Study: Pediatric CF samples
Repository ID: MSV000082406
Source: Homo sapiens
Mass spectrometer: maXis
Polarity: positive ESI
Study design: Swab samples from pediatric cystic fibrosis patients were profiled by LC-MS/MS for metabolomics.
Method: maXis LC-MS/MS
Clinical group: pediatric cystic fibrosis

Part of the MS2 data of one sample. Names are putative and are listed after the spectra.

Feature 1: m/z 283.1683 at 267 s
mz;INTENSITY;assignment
92.9982;0.11;
105.0371;0.16;
107.0489;1.00;C7H7O+
132.0665;0.09;
133.0652;0.11;C9H9O+
147.0813;0.11;
160.9915;0.08;
165.0698;0.21;C13H9+
165.0975;0.09;
171.0817;0.09;
180.0892;0.08;
181.0646;0.24;C13H9O+
182.0696;0.16;
183.0795;0.18;C13H11O+
184.0812;0.09;
194.0649;0.08;
197.0069;0.08;
197.0588;0.26;C13H9O2+ (loss of C6H14)
198.0660;0.14;C13H10O2+•
199.0847;0.10;
207.0818;0.22;
211.0752;0.29;C14H11O2+ (loss of C5H12)
212.0460;0.09;
212.0777;0.17;
215.0230;0.12;
215.0467;0.09;
233.0953;0.09;
238.9707;0.08;
Feature 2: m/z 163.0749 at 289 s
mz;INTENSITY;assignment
77.0400;0.38;
77.0705;0.10;
78.0401;0.13;
81.0621;0.06;
95.0472;0.08;
97.9923;0.05;
105.0330;1.00;C7H5O+ (loss of C3H6O)
105.0713;0.05;
106.0380;0.09;
163.0744;0.03;precursor
Feature 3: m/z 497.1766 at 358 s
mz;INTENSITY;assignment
109.1037;0.01;
149.0567;0.01;
233.0779;0.39;C11H14NaO4+
234.0802;0.06;
261.1112;0.05;C15H17O4+
262.1184;0.01;
279.1457;0.01;
305.0973;0.02;C14H18NaO6+
337.1790;0.01;
381.0931;0.37;C19H18NaO7+
382.0935;0.06;
383.0950;0.01;
497.1769;1.00;precursor
Feature 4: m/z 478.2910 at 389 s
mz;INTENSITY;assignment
93.0708;0.11;
95.0853;0.13;C7H11+
99.0822;0.09;
105.0335;0.45;C7H5O+
109.1036;0.15;
117.0664;0.09;
131.0842;0.09;C10H11+
147.1169;0.20;C11H15+
149.0584;1.00;C9H9O2+
207.0458;0.09;
217.0118;0.09;
225.0617;0.11;
249.0382;0.09;
251.0405;0.09;
251.0884;0.10;
269.0906;0.13;
285.0610;0.20;
304.0741;0.09;
306.2768;0.42;C20H36NO+
329.0894;0.10;
334.0906;0.11;
337.1092;0.09;
337.2733;0.58;C21H37O3+
338.2755;0.12;
356.0983;0.13;
370.2113;0.09;
459.1327;0.26;
475.1087;0.09;
Feature 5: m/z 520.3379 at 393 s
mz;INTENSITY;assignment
86.0971;0.04;C5H12N+
99.0444;0.04;
104.1075;0.17;C5H14NO+
105.0334;0.18;C7H5O+
124.9997;0.06;C2H6O4P+
149.0597;0.80;C9H9O2+
150.0628;0.08;
163.0736;0.04;
184.0725;1.00;C5H15NO4P+
185.0753;0.06;
193.0863;0.07;C11H13O3+
337.1258;0.02;
502.3298;0.03;
520.3398;0.06;precursor

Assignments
1 (283.1683): Ion formula C19H23O2+; adduct and structure open.
2 (163.0749): Likely formula C10H10O2 ([M+H]+, ion C10H11O2+).
Structure candidates for C10H10O2 [M+H]+, most likely first: Benzoylacetone, CC(=O)CC(=O)c1ccccc1, p=0.41; Allyl benzoate, C=CCOC(=O)c1ccccc1, p=0.10; cyclopropyl benzoate, O=C(OC1CC1)c1ccccc1, p=0.07; not listed, p=0.42
3 (497.1766): Likely formula C25H30O9 ([M+Na]+, ion C25H30NaO9+). Class: Benzene and substituted derivatives.
4 (478.2910): LPE 18:2, C23H44NO7P, [M+H]+; lysophosphatidylethanolamine by its class-specific fragments.
5 (520.3379): Lipid: LPC 18:2 (C26H50NO7P, [M+H]+). Double-bond position and branching are not determined.
